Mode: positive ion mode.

Scan(spectrum="F1", precursor=231.1703, precursorCharge="1+", mz=[86.0965,100.0756,132.1019,87.0997,101.0789], rel_int=[100,78,71,3,2], ann=["C5H12N+","C5H10NO+","C6H14NO2+ loss of C5H9NO","",""])
-> Ion C11H23N2O3+, likely [M+H]+ of C11H22N2O3; structure open. Likely class: Carboxylic acids and derivatives. RT = 0.4 min.
Ranked candidates for C11H22N2O3 [M+H]+: 0.10 2-(5-aminopentanoylamino)-4-methylpentanoic acid, CC(C)CC(NC(=O)CCCCN)C(=O)O; 0.06 3-methyl-2-[4-(methylamino)butanoylamino]pentanoic acid, CCC(C)C(NC(=O)CCCNC)C(=O)O; 0.03 4-methyl-2-[4-(methylamino)butanoylamino]pentanoic acid, CNCCCC(=O)NC(CC(C)C)C(=O)O; 0.81 something else

Scan(spectrum="F2", precursor=288.1908, precursorCharge="1+", mz=[143.1179,129.1021,86.0965,72.0810,171.1128,132.1018,75.0555,90.9765,70.0653,157.0973,116.0705,175.1191,118.0862,144.1210,117.0737,69.0701,128.1071,84.9597], rel_int=[100,55,50,28,19,14,14,14,14,13,9,8,8,6,5,4,3,3], ann=["C7H15N2O+","C6H13N2O+","C5H12N+","C4H10N+","C8H15N2O2+","C6H14NO2+","C2H7N2O+","","C4H8N+","C7H13N2O2+","C5H10NO2+","","C5H12NO2+","","","","",""])
-> Ion C13H26N3O4+, likely [M+H]+ of C13H25N3O4; structure open. RT = 1.7 min.
Ranked candidates for C13H25N3O4 [M+H]+: 0.07 Gly-Ile-Val, CCC(C)C(NC(=O)CN)C(=O)NC(C(=O)O)C(C)C; 0.06 Gly-Val-Ile, CCC(C)C(NC(=O)C(NC(=O)CN)C(C)C)C(=O)O; 0.87 something else

Scan(spectrum="F3", precursor=311.0716, precursorCharge="1+", mz=[213.0357,311.0721,203.0519,117.0546,120.0808,239.0514,166.0863,231.0464,99.0441,81.0337,185.0425,230.0699,86.0965,73.0287,132.0808,253.0672,264.1231,292.1172], rel_int=[100,58,50,47,45,42,28,28,27,19,18,18,17,15,15,13,13,13], ann=["C4H9N2O8+ loss of C5H6O2","C9H15N2O10+ precursor","C3H11N2O8+","C5H9O3+","","C6H11N2O8+ loss of C3H4O2","","C4H11N2O9+ loss of C5H4O","C5H7O2+","C5H5O+","","","C5H12N+","C3H5O2+","","C7H13N2O8+ loss of C2H2O2","",""])
-> Formula C9H14N2O10 ([M+H]+), rings plus double bonds: 4. No structure assigned. RT = 0.4 min

Scan(spectrum="F4", precursor=285.1917, precursorCharge="1+", mz=[285.1918,116.0706,158.0924,143.1179,70.0654,175.1190,86.0965,205.0910,83.0856,244.9359,268.1650,226.1438,89.0597,188.0684,115.0866,72.0809,112.0870,84.9597], rel_int=[100,67,31,25,22,21,18,17,16,15,14,11,10,8,6,6,5,5], ann=["C13H25N4O3+ precursor","C5H10NO2+","C6H12N3O2+","C7H15N2O+","C4H8N+","C6H15N4O2+","C5H12N+","","C6H11+","","C13H22N3O3+ loss of NH3","C12H20NO3+ loss of CH5N3","","","C5H11N2O+","C4H10N+","C5H10N3+",""])
-> Ion C13H25N4O3+, likely [M+H]+ of C13H24N4O3; structure open. RT = 2.1 min.
Ranked candidates for C13H24N4O3 [M+H]+: 0.20 NC(N)=NCCCC(NC(=O)C1CCCCC1)C(=O)O; 0.09 CCCCC=CC(=O)NC(CCCNC(=N)N)C(=O)O (in silico); 0.71 something else

Scan(spectrum="F5", precursor=278.1592, precursorCharge="1+", mz=[214.1438,260.1490,242.1387,116.0706,136.0757,233.0696,86.0965,145.0734,232.1543,251.0800,196.1332,163.0278,207.0540,70.0654,163.0614,132.1019,88.0394,140.1070], rel_int=[100,92,65,48,47,34,32,26,21,18,16,15,15,15,14,9,8,8], ann=["C11H20NO3+ loss of CH2O2 + H2O","C12H22NO5+ loss of H2O","C12H20NO4+ loss of 2 H2O","C5H10NO2+","C8H10NO+","","C5H12N+","","C11H22NO4+ loss of CH2O2","","C11H18NO2+ loss of CH6O4","","","C4H8N+","","C6H14NO2+","C3H6NO2+","C8H14NO+"])
-> Ion C12H24NO6+, likely [M+H]+ of C12H23NO6; structure open. RT = 0.4 min

Scan(spectrum="F6", precursor=202.1913, precursorCharge="1+", mz=[114.0914,72.0810,185.1649,202.1931,156.1384,131.1179,86.0965,116.0706,84.0808,129.1022,70.0654,100.0757,102.0913,179.0225,129.0307,86.0601,115.0949,130.0862], rel_int=[100,89,30,22,16,15,10,9,7,6,5,4,4,4,3,3,3,3], ann=["C6H12NO+ loss of C4H12N2","C4H10N+","C10H21N2O+ loss of NH3","C10H24N3O+ precursor","C9H18NO+ loss of CH6N2","C6H15N2O+ loss of C4H9N","C5H12N+","","C5H10N+","C6H13N2O+ loss of C4H11N","C4H8N+","C5H10NO+","","","","C4H8NO+","",""])
-> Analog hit: N1-Acetylspermidine | CC(=O)NCCCNCCCCN | [M+H]+ | delta +14.0157 | +CH2. Likely C10H23N3O, observed as [M+H]+. Most simply one more CH2 (methylated form or homolog), position undetermined. The formula is firmer than the structure. RT = 0.3 min

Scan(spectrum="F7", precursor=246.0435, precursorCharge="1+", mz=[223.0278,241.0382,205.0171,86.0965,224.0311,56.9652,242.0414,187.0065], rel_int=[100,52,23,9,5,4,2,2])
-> No annotation. RT = 2.5 min

Scan(spectrum="F8", precursor=265.1112, precursorCharge="1+", mz=[122.0714,144.0479,86.0965,242.0336,260.0443,81.0449,139.0517,84.0810,123.0751,130.0864], rel_int=[100,25,5,5,4,3,3,3,3,2], ann=["C6H8N3+","C6H10NOS+","C5H12N+","","","","","","",""])
-> Composition C12H17N4OS+; not identified further. RT = 0.6 min

Scan(spectrum="F9", precursor=246.1446, precursorCharge="1+", mz=[114.0914,84.0809,166.0863,86.0965,212.0918,141.1022,100.1121,187.1076,116.0706,87.0554,132.1019,104.0528,229.1184,158.1177,70.0654,200.1280,69.0702,129.1022], rel_int=[100,84,76,70,66,54,50,42,40,36,31,28,25,24,23,22,22,19], ann=["C6H12NO+","C5H10N+","C9H12NO2+ loss of CH8N2O2","C5H12N+","","C7H13N2O+","C6H14N+","C8H15N2O3+ loss of C2H5NO","C5H10NO2+","C3H7N2O+","C6H14NO2+","","C10H17N2O4+ loss of NH3","C8H16NO2+ loss of C2H4N2O2","C4H8N+","","C5H9+","C6H13N2O+"])
-> Ion C10H20N3O4+, likely [M+H]+ of C10H19N3O4; structure open. RT = 0.5 min

Scan(spectrum="F10", precursor=298.1277, precursorCharge="1+", mz=[234.1125,262.1071,280.1176,120.0808,166.0724,152.0568,132.0808,216.1024,86.0965,91.0542,252.1230,131.0578,166.0864,198.0913,156.0809,218.0875,103.0389,130.0652], rel_int=[100,92,83,52,40,29,22,20,19,18,17,17,17,16,15,14,14,14], ann=["C13H16NO3+ loss of CH2O2 + H2O","C14H16NO4+ loss of 2 H2O","C14H18NO5+ loss of H2O","C8H10N+","","","C9H10N+","C13H14NO2+ loss of CH6O4","C5H12N+","C7H7+","C13H18NO4+ loss of CH2O2","","C9H12NO2+","C13H12NO+","C11H10N+","","C4H7O3+","C9H8N+"])
-> Ion C14H20NO6+, likely [M+H]+ of C14H19NO6; structure open. Likely class: Carboxylic acids and derivatives. RT = 0.4 min.
Ranked candidates for C14H19NO6 [M+H]+: 0.24 O=C(O)C(Cc1ccccc1)NCC1(O)OCC(O)C1O; 0.19 O=C(O)C(Cc1ccccc1)NCC(=O)C(O)C(O)CO; 0.57 something else

Scan(spectrum="F11", precursor=211.1071, precursorCharge="1+", mz=[122.0964,72.0811,111.0917,86.0965,150.0914,56.9653,125.1073,189.0437,84.9598,152.0341,136.0757,120.0808,96.0445,167.1177,139.1230,70.0654,201.0066,194.0811], rel_int=[100,97,53,48,42,41,38,37,36,36,31,31,27,26,26,24,24,23], ann=["C8H12N+ loss of C2H3NO3","C4H10N+","C6H11N2+","C5H12N+","C9H12NO+ loss of CH3NO2","","C7H13N2+ loss of C3H2O3","","","C7H6NO3+ loss of C3H9N","C8H10NO+ loss of C2H5NO2","C8H10N+ loss of C2H5NO3","C5H6NO+","C9H15N2O+ loss of CO2","C8H15N2+ loss of C2O3","C4H8N+","","C10H12NO3+ loss of NH3"])
-> Ion C10H15N2O3+, likely [M+H]+ of C10H14N2O3; structure open. RT = 1.2 min

Scan(spectrum="F12", precursor=206.1387, precursorCharge="1+", mz=[76.0759,206.1387,188.1281,102.0549,130.0862,170.1176,58.0656,60.0448,74.0239,72.0810,118.0862,112.0756,159.1119,142.1227,128.1070,144.1019,103.0753,85.0649], rel_int=[100,48,36,25,20,17,15,13,13,9,9,7,6,6,6,6,6,5], ann=["C3H10NO+","C9H20NO4+ precursor","C9H18NO3+ loss of H2O","C4H8NO2+","","C9H16NO2+ loss of 2 H2O","C3H8N+","","C2H4NO2+","","","","","C8H16NO+ loss of CH2O2 + H2O","","","C5H11O2+","C5H9O+"])
-> C9H19NO4, [M+H]+: Dexpanthenol or an isomer (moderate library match). C(CCO)NC(=O)C(O)C(C)(C)CO. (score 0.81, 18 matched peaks). RT = 0.4 min

Scan(spectrum="F13", precursor=225.1232, precursorCharge="1+", mz=[136.1120,184.9692,86.0965,225.1235,181.1334,153.1386,121.0648,202.0382,84.9597,80.0496,56.9652,84.0809,180.1019,134.0963,152.0338,122.0236,203.0593,69.0701], rel_int=[100,33,31,24,21,20,16,13,13,13,12,11,11,10,9,9,8,8], ann=["C9H14N+ loss of C2H3NO3","","C5H12N+","C11H17N2O3+ precursor","C10H17N2O+ loss of CO2","C9H17N2+ loss of C2O3","C8H9O+","","","C5H6N+","","C5H10N+","C10H14NO2+ loss of CH3NO","C9H12N+ loss of C2H5NO3","C7H6NO3+ loss of C4H11N","C6H4NO2+","","C5H9+"])
-> Ion C11H17N2O3+, likely [M+H]+ of C11H16N2O3; structure open. RT = 1.6 min.
Ranked candidates for C11H16N2O3 [M+H]+: 0.12 NCCCCCn1c(C=O)ccc1C(=O)O (in silico); 0.88 something else

Scan(spectrum="F14", precursor=286.1760, precursorCharge="1+", mz=[70.0654,127.0865,89.0597,116.0706,173.0920,155.0815,86.0965,87.0441,90.0630,133.0858,229.1546,91.0637,169.1335,135.0900,244.9360,112.1121,72.0811,183.1492], rel_int=[100,94,70,63,61,51,40,30,20,19,18,17,14,13,13,12,10,10], ann=["C4H8N+","C6H11N2O+","C4H9O2+","C5H10NO2+","C7H13N2O3+","C7H11N2O2+","C5H12N+","C4H7O2+","","","C11H21N2O3+ loss of C2H3NO","","C9H17N2O+","","","C7H14N+","C4H10N+","C10H19N2O+"])
-> Ion C13H24N3O4+, likely [M+H]+ of C13H23N3O4; structure open. RT = 1.0 min.
Ranked candidates for C13H23N3O4 [M+H]+: 0.07 Gly-Pro-Ile, CCC(C)C(NC(=O)C1CCCN1C(=O)CN)C(=O)O; 0.03 Gly-Ile-Pro, CCC(C)C(NC(=O)CN)C(=O)N1CCCC1C(=O)O; 0.90 something else

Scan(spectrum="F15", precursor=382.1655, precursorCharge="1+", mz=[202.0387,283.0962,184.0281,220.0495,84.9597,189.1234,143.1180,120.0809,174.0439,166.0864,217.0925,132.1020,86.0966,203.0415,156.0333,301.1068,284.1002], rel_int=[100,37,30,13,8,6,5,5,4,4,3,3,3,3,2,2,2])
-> Not annotated. RT = 0.5 min

Scan(spectrum="F16", precursor=366.1117, precursorCharge="1+", mz=[160.0427,114.0372,113.0345,207.0762,161.0461,189.0688], rel_int=[100,18,12,4,3,2], ann=["C6H10NO2S+","C5H8NS+","C4H5N2O2+","C10H11N2O3+","",""])
-> Ion C16H20N3O5S+, likely [M+H]+ of C16H19N3O5S; structure open. RT = 2.0 min.
Ranked candidates for C16H19N3O5S [M+H]+: 0.18 amoxicillin diketopiperazine, CC1(C)SC(C2NC(=O)C(c3ccc(O)cc3)NC2=O)NC1C(=O)O; 0.82 something else

Scan(spectrum="F17", precursor=206.0843, precursorCharge="1+", mz=[104.0528,150.0583,158.0812,133.0317,76.0759,56.0499,112.0757,201.0067,56.9652,191.9413,84.9598,188.0711,102.0549,188.1282,146.0601,161.1073,193.9461,57.0339], rel_int=[100,62,46,33,31,27,27,18,17,15,13,13,12,11,10,10,10,9], ann=["C4H10NS+","C5H12NO2S+ loss of C3H4O","C7H12NO3+ loss of CH4S","C5H9O2S+ loss of C3H7NO","C3H10NO+","C3H6N+","C6H10NO+ loss of C2H6O2S","","","","","","C4H8NO2+","","","","","C3H5O+"])
-> Ion C8H16NO3S+, likely [M+H]+ of C8H15NO3S; structure open. Likely class: Carboxylic acids and derivatives. RT = 1.4 min.
Ranked candidates for C8H15NO3S [M+H]+: 0.17 N-propanoyl-methionine, CCC(=O)NC(CCSC)C(=O)O; 0.83 something else

Scan(spectrum="F18", precursor=244.0791, precursorCharge="1+", mz=[244.0792,114.0914,112.0505,84.0809,100.0757,226.0688,220.9817,70.0654,176.0656,72.0811,158.1175,86.0965,220.0848,116.0707,129.1023,202.0747,128.1070,147.1129], rel_int=[100,72,59,26,24,17,12,11,10,8,7,7,7,5,4,4,4,3], ann=["C8H15NNaO6+ precursor","C6H12NO+","","C5H10N+","C5H10NO+","C8H13NNaO5+ loss of H2O","","C4H8N+","","C4H10N+","","C5H12N+","","C5H10NO2+","","","",""])
-> Ion C8H15NNaO6+, likely [M+Na]+ of C8H15NO6; structure open. RT = 0.3 min.
Ranked candidates for C8H15NO6 [M+Na]+: 0.18 N-Acetyl-D-Mannosamine, CC(=O)NC(C=O)C(O)C(O)C(O)CO; 0.10 N-acetylglucosamine, CC(=O)NC1C(O)OC(CO)C(O)C1O; 0.72 something else

Scan(spectrum="F19", precursor=192.0687, precursorCharge="1+", mz=[104.0528,144.0655,98.0600,150.0584,133.0318,56.0500,146.0963,84.9598,56.9652,61.0111,146.0635,163.0278,111.0442,71.0494,120.0810,86.0964,102.0550,165.0069], rel_int=[100,87,68,47,37,36,30,28,22,21,18,12,9,9,9,8,8,8], ann=["C4H10NS+ loss of C3H4O3","C6H10NO3+ loss of CH4S","C5H8NO+ loss of C2H6O2S","C5H12NO2S+ loss of C2H2O","C5H9O2S+ loss of C2H5NO","C3H6N+","","","","C2H5S+","C6H12NOS+ loss of CH2O2","","","","","","C4H8NO2+ loss of C3H6OS",""])
-> Formula C7H13NO3S, ion [M+H]+. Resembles N-acetyl-dl-methionine (CSCCC(N=C(C)O)C(=O)O) but not peak for peak; possibly an isomer. Could also be CCCC(=O)NC(CS)C(=O)O. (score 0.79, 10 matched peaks). RT = 0.9 min

Scan(spectrum="F20", precursor=108.0807, precursorCharge="1+", mz=[108.0807,91.0543,93.0573,56.9653,96.0332,105.0385,82.0177,84.0809,65.0389,84.0151,91.0228,75.0099,92.0576,79.0544,94.0607,82.0653,81.0700,55.0547], rel_int=[100,25,20,8,3,2,2,1,1,1,1,1,1,1,1,1,1,1], ann=["C7H10N+ precursor","C7H7+ loss of NH3","C6H7N+•","","","","","","C5H5+ loss of C2H5N","","","","","","","","",""])
-> Ion C7H10N+, likely [M+H]+ of C7H9N; structure open. Likely class: Benzene and substituted derivatives. RT = 0.6 min.
Ranked candidates for C7H9N [M+H]+: 0.19 4-Methylaniline, Cc1ccc(N)cc1; 0.15 o-Toluidine, Cc1ccccc1N; 0.66 something else

Scan(spectrum="F21", precursor=231.1491, precursorCharge="1+", mz=[231.1491,111.0916,86.0965,121.0647,72.0810,209.0388,214.1433,70.0654,196.1329,208.9551,84.9598,84.0809,93.0699,203.0226,83.0856,69.0701,144.0808,56.9653], rel_int=[100,59,58,52,38,18,12,9,8,8,7,7,6,5,5,4,4,4], ann=["C14H19N2O+ precursor","C6H11N2+","C5H12N+","C8H9O+","C4H10N+","","","C4H8N+","","","","C5H10N+","C7H9+","","C6H11+","C5H9+","C10H10N+ loss of C4H9NO",""])
-> Composition C14H19N2O+; not identified further. RT = 2.5 min

Scan(spectrum="F22", precursor=104.0704, precursorCharge="1+", mz=[87.0441,86.0965,56.9653,86.0601,84.9598,69.0338,62.0604,84.0151,58.0656,85.0285,60.9581,79.0544,93.0202,95.0491,104.0705,81.0145,57.0340,87.0997], rel_int=[100,47,42,33,31,26,24,19,19,15,15,14,9,8,8,7,7,6], ann=["C4H7O2+ loss of NH3","","","C4H8NO+ loss of H2O","","C4H5O+ loss of H2O + NH3","C2H8NO+ loss of C2H2O","","C3H8N+ loss of CH2O2","","","","","","C4H10NO2+ precursor","","C3H5O+ loss of CH5NO",""])
-> Composition C4H10NO2+; not identified further. Possibly formed in the source. RT = 0.8 min

Scan(spectrum="F23", precursor=153.1386, precursorCharge="1+", mz=[136.1121,86.0965,111.0804,80.0496,93.0699,108.0807,56.9652,153.1385,136.0760,84.0809,130.0169,94.0650,137.1154,95.0603,84.9597,112.0756,102.0219,69.0702], rel_int=[100,40,39,32,30,17,17,12,12,12,10,8,8,7,7,6,6,5], ann=["C9H14N+ loss of NH3","C5H12N+ loss of C4H5N","","C5H6N+ loss of C4H11N","C7H9+ loss of C2H8N2","C7H10N+ loss of C2H7N","","C9H17N2+ precursor","","C5H10N+ loss of C4H7N","","C6H8N+ loss of C3H9N","","C5H7N2+ loss of C4H10","","","","C5H9+ loss of C4H8N2"])
-> Composition C9H17N2+; not identified further. RT = 2.1 min

Scan(spectrum="F24", precursor=332.2174, precursorCharge="1+", mz=[86.0965,72.0810,185.1648,213.1598,187.1077,309.0672,199.1805,129.1020,84.0808,186.1236,215.1394,70.0654,169.0971,87.0999,291.0545,149.0598,185.1286,132.1018], rel_int=[100,39,39,14,13,10,8,8,8,5,5,4,4,4,4,3,3,3], ann=["C5H12N+","C4H10N+","C10H21N2O+","C11H21N2O2+","C8H15N2O3+","","C11H23N2O+","C6H13N2O+","C5H10N+","C8H16N3O2+","C10H19N2O3+","C4H8N+","","","","","",""])
-> Ion C15H30N3O5+, likely [M+H]+ of C15H29N3O5; structure open. RT = 0.8 min.
Ranked candidates for C15H29N3O5 [M+H]+: 0.09 Leu-Val-Thr, CC(C)CC(N)C(=O)NC(C(=O)NC(C(=O)O)C(C)O)C(C)C; 0.03 Ile-Val-Thr, CCC(C)C(N)C(=O)NC(C(=O)NC(C(=O)O)C(C)O)C(C)C; 0.88 something else

Scan(spectrum="F25", precursor=223.0824, precursorCharge="1+", mz=[153.0407,223.0829,120.0808,154.0250,178.0861,116.0706,71.0494,122.0576,123.0612,179.0563,139.0502,132.0808,200.0766,201.0188,110.0348,154.0441,136.0141], rel_int=[100,51,16,6,5,4,4,4,4,3,3,3,3,2,2,2,2], ann=["C5H5N4O2+ loss of C4H6O","C9H11N4O3+ precursor","C8H10N+","C5H4N3O3+ loss of C4H7N","","","C4H7O+","","","","","","","","","",""])
-> Ion C9H11N4O3+, likely [M+H]+ of C9H10N4O3; structure open. RT = 0.5 min.
Ranked candidates for C9H10N4O3 [M+H]+: 0.10 1-(3-oxobutyl)-7,9-dihydropurine-6,8-dione, CC(=O)CCn1cnc2[nH]c(O)nc2c1=O; 0.05 1-(2-oxobutyl)-3,7-dihydropurine-2,6-dione, CCC(=O)Cn1c(=O)[nH]c2nc[nH]c2c1=O; 0.04 9-(3-oxobutyl)-1,7-dihydropurine-6,8-dione, CC(=O)CCn1c(O)nc2c(O)ncnc21; 0.81 something else

Scan(spectrum="F26", precursor=252.1227, precursorCharge="1+", mz=[206.1175,132.0807,234.9516,56.9652,191.9412,189.0433,207.0536,178.0861,200.9464,252.1219,239.9699,84.9598,248.0799,230.0699,248.9748,86.0965,89.0597,201.0063], rel_int=[100,53,31,26,21,21,18,14,13,12,12,11,11,10,9,8,8,8], ann=["C12H16NO2+ loss of CH2O2","C9H10N+","","","","","","C10H12NO2+ loss of C3H6O2","","C13H18NO4+ precursor","","","","","","C5H12N+","C4H9O2+",""])
-> Ion C13H18NO4+, likely [M+H]+ of C13H17NO4; structure open. RT = 1.6 min

Scan(spectrum="F27", precursor=268.1036, precursorCharge="1+", mz=[152.0568,137.0458,136.0618,117.0547,153.0599,86.0965], rel_int=[100,55,11,4,2,2], ann=["C5H6N5O+","C5H5N4O+","C5H6N5+","","",""])
-> Ion C10H14N5O4+, likely [M+H]+ of C10H13N5O4; structure open. Likely class: Purine nucleosides. RT = 0.4 min.
Ranked candidates for C10H13N5O4 [M+H]+: 0.14 2'-Deoxyguanosine, N=c1nc(O)c2ncn(C3CC(O)C(CO)O3)c2[nH]1; 0.86 something else

Scan(spectrum="F28", precursor=175.1189, precursorCharge="1+", mz=[70.0654,175.1191,60.0561,116.0706,147.0502,130.0974,158.0925,103.0240,72.0811,112.0757,165.0609,112.0869,114.0550,133.0345,115.0867,121.0346,119.0190,85.0136], rel_int=[100,65,65,62,25,23,19,16,15,11,8,8,7,7,5,4,4,4], ann=["C4H8N+","C6H15N4O2+ precursor","","C5H10NO2+ loss of CH5N3","","C5H12N3O+ loss of CH3NO","C6H12N3O2+ loss of NH3","","C4H10N+","","","C5H10N3+ loss of CH5NO2","C5H8NO2+ loss of CH7N3","","C5H11N2O+ loss of CH4N2O","","",""])
-> Ion C6H15N4O2+, likely [M+H]+ of C6H14N4O2; structure open. RT = 0.3 min.
Ranked candidates for C6H14N4O2 [M+H]+: 0.17 Arginine, NC(N)=NCCCC(N)C(=O)O; 0.83 something else

Scan(spectrum="F29", precursor=121.0647, precursorCharge="1+", mz=[121.0648,93.0699,103.0542,91.0542,95.0491,102.0913,74.0603,56.0499,72.0810,102.0550,105.0447,94.0732,100.0243,104.0706,104.0574,55.0547,58.0656,103.0946], rel_int=[100,42,32,26,15,11,10,5,3,2,2,2,2,2,1,1,1,1], ann=["C8H9O+ precursor","C7H9+ loss of CO","C8H7+ loss of H2O","C7H7+ loss of CH2O","C6H7O+ loss of C2H2","","","","","","","","","","","","",""])
-> Composition C8H9O+; not identified further. RT = 0.3 min

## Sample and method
Sample origin: Homo sapiens
Acquired on: Q Exactive
Study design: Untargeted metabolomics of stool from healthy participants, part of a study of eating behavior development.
Sample: extract: ethanol-water (9:1); material: stool; method: C18 RP-UHPLC, Q Exactive, positive mode; clinical group: healthy
Project: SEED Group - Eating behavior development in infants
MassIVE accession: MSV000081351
